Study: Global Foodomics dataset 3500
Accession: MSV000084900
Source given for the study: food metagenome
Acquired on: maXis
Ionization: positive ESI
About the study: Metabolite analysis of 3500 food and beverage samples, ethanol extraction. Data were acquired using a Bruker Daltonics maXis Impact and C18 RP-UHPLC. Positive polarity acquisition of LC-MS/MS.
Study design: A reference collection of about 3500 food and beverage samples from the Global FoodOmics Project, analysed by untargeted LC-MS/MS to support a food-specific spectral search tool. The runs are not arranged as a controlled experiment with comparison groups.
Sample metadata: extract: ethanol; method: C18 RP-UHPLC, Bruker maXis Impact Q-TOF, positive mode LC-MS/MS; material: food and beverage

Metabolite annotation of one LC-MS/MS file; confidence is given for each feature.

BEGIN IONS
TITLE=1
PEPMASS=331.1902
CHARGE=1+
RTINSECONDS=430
191.0694 100 C11H11O3+
192.0725 11
205.0850 13 C12H13O3+
231.1006 5
233.1164 25 C14H17O3+
245.1164 13 C15H17O3+
257.1163 15 C16H17O3+
313.1793 86 C20H25O3+
314.1827 17
END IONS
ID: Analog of Cannabidiolic acid (C=C(C)C1CCC(C)=CC1c1c(O)cc(CCCCC)c(C(=O)O)c1O); mass difference -28.0313, -C2H4. (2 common, 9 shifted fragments) Likely C20H26O4, observed as [M+H]+. The link is tentative.

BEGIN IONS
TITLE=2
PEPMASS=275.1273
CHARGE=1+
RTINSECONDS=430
200.0462 18 C12H8O3+•
257.1162 100 C16H17O3+
258.1200 15
END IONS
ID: Ion C16H19O4+, likely [M+H]+ of C16H18O4; structure open.

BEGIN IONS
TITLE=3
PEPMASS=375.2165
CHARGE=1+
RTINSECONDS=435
219.1006 100 C13H15O3+
220.1038 13
231.1005 21
249.1114 11
339.1946 10
357.2065 27 C22H29O4+
358.2103 6
END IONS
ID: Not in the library, but it fragments like Cannabigerolic acid (CCCCCc1cc(O)c(CC=C(C)CCC=C(C)C)c(O)c1C(=O)O) offset by +13.9793 = +O -H2. 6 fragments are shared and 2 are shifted. That gives C22H30O5 ([M+H]+). The scaffold is a hypothesis.

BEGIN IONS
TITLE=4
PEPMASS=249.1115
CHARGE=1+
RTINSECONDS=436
129.0683 8 C10H9+
131.0475 6 C9H7O+
142.0772 8
145.0634 11 C10H9O+
147.0435 61 C9H7O2+
148.0469 8
161.0224 28 C9H5O3+
161.0590 15 C10H9O2+
170.0349 8
171.0424 8 C11H7O2+
173.0226 20
173.0578 12 C11H9O2+
175.0377 100 C10H7O3+
176.0418 11
184.0511 32 C12H8O2+•
185.0576 9 C12H9O2+
185.0956 8 C13H13O+
188.0454 8
189.0536 18 C11H9O3+
198.0658 13 C13H10O2+•
213.0897 24 C14H13O2+
231.1008 37 C14H15O3+
END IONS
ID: Ion formula C14H17O4+; adduct and structure open.

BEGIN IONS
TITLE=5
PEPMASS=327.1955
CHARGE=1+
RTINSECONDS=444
177.0896 4 C11H13O2+
201.0912 4 C13H13O2+
205.0847 100 C12H13O3+
206.0867 12
219.0997 13 C13H15O3+
245.1163 4 C15H17O3+
247.1327 17 C15H19O3+
248.1360 4
259.1325 9 C16H19O3+
271.1320 15 C17H19O3+
285.1478 5 C18H21O3+
327.1943 40 precursor
END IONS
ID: Ion formula C21H27O3+; adduct and structure open.

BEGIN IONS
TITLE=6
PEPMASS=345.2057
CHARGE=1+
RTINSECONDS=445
193.0849 4 C11H13O3+
205.0850 93 C12H13O3+
206.0885 11
219.1006 12 C13H15O3+
247.1321 28 C15H19O3+
248.1343 4
259.1330 12 C16H19O3+
271.1320 14 C17H19O3+
285.1476 4 C18H21O3+
327.1953 100 C21H27O3+
328.1986 16
END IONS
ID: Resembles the [M+H]+ spectrum of Cannabidiolic acid (C=C(C)C1CCC(C)=CC1c1c(O)cc(CCCCC)c(C(=O)O)c1O, m/z 359.2217); the precursor differs by -CH2. (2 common, 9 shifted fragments) Ion C21H29O4+, neutral C21H28O4. The link is tentative.

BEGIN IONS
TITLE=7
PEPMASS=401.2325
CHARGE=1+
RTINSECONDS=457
163.0372 14 C9H7O3+
193.1215 9 C12H17O2+
213.0900 5 C14H13O2+
215.1038 4 C14H15O2+
233.1165 16 C14H17O3+
245.1165 11 C15H17O3+
257.0802 31 C15H13O4+
261.1111 11 C15H17O4+
273.1483 4 C17H21O3+
287.1638 6 C18H23O3+
299.1638 7 C19H23O3+
315.1586 7 C19H23O4+
323.1646 7 C21H23O3+
327.1569 8 C20H23O4+
340.1670 9
341.1753 14 C21H25O4+
355.2264 8 C23H31O3+
357.2433 5
365.2115 4 C24H29O3+
383.2215 100 C24H31O4+
384.2235 22
END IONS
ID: Ion formula C24H33O5+; adduct and structure open.

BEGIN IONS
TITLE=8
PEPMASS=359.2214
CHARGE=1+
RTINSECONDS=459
219.1008 72 C13H15O3+
220.1040 10
233.1161 10 C14H17O3+
261.1478 20 C16H21O3+
273.1474 9 C17H21O3+
285.1478 11 C18H21O3+
341.2107 100 C22H29O3+
342.2140 22
END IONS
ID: [M+H]+ of C22H30O4. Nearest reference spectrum Cannabidiolic acid, C=C(C)C1CCC(C)=CC1c1c(O)cc(CCCCC)c(C(=O)O)c1O; the fit is partial, so an isomer is as likely. Compound class: Benzene and substituted derivatives.

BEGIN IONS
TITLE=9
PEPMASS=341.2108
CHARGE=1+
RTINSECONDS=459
207.1005 4 C12H15O3+
219.1007 100 C13H15O3+
220.1040 14
233.1164 12 C14H17O3+
261.1479 19 C16H21O3+
273.1477 11 C17H21O3+
285.1470 14 C18H21O3+
341.2107 62 precursor
END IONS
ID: Ion formula C22H29O3+; adduct and structure open. Likely class: Benzene and substituted derivatives. May be an in-source fragment of 8.

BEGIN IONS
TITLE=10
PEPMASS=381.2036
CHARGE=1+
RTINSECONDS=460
193.1224 7 C12H17O2+
259.0942 5
297.1097 6 C16H18NaO4+
363.1929 100 C22H28NaO3+
364.1946 18
365.1941 4
381.2016 14 precursor
END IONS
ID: Ion C22H30NaO4+, likely [M+Na]+ of C22H30O4; structure open.
Candidates for C22H30O4 [M+Na]+, with the chance of each: 0.22 Cannabidiolic acid, C=C(C)C1CCC(C)=CC1c1c(O)cc(CCCCC)c(C(=O)O)c1O; 0.15 delta(9)-Tetrahydrocannabinolic acid, CCCCCc1cc2c(c(O)c1C(=O)O)C1C=C(C)CCC1C(C)(C)O2; 0.12 CCCCCc1cc(O)c2c(c1C(=O)O)OC(C)(CCC=C(C)C)C=C2; 0.11 Cannabichromenic acid, CCCCCc1cc2c(c(O)c1C(=O)O)C=CC(C)(CCC=C(C)C)O2; 0.06 CCCCCc1cc2c(c(O)c1C(=O)O)C1C3C(CCC3(C)O2)C1(C)C; 0.34 something else

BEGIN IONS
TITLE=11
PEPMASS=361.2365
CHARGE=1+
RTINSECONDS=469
219.1006 100 C13H15O3+
220.1039 14
343.2257 13 C22H31O3+
END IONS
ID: Ion C22H33O4+, likely [M+H]+ of C22H32O4; structure open.
Candidates for C22H32O4 [M+H]+, with the chance of each: 0.26 Cannabigerolic acid, CCCCCc1cc(O)c(CC=C(C)CCC=C(C)C)c(O)c1C(=O)O; 0.04 CCCCCc1cc2c(c(O)c1C(=O)O)CC=C(C)CCCC(C)(C)O2; 0.70 something else

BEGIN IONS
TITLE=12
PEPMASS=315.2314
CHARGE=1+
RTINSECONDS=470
93.0691 8 C7H9+
107.0847 9 C8H11+
109.1006 5 C8H13+
121.0636 4 C8H9O+
123.0430 42 C7H7O2+
135.1158 16 C10H15+
137.0585 8 C8H9O2+
165.0902 5 C10H13O2+
177.0904 4 C11H13O2+
177.1266 5 C12H17O+
181.1211 4 C11H17O2+
193.1216 100 C12H17O2+
194.1247 12
207.1368 8 C13H19O2+
217.1221 6 C14H17O2+
221.1529 6 C14H21O2+
231.1362 12 C15H19O2+
233.1527 11 C15H21O2+
235.1683 9 C15H23O2+
247.1684 11 C16H23O2+
259.1686 23 C17H23O2+
315.2312 17 precursor
END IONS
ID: Ion C21H31O2+, likely [M+H]+ of C21H30O2; structure open.
Candidates for C21H30O2 [M+H]+, with the chance of each: 0.17 Cannabidiol, C=C(C)C1CCC(C)=CC1c1c(O)cc(CCCCC)cc1O; 0.15 delta9-Tetrahydrocannabinol, CCCCCc1cc(O)c2c(c1)OC(C)(C)C1CCC(C)=CC21; 0.08 Abnormal cannabidiol, C=C(C)C1CCC(C)=CC1c1c(O)cc(O)cc1CCCCC; 0.06 Isotetrahydrocannabinol, C=C(C)C1CCC2(C)CC1c1c(O)cc(CCCCC)cc1O2; 0.04 CC=CC1CCC(C)=CC1c1c(O)cc(CCCCC)cc1O; 0.50 something else
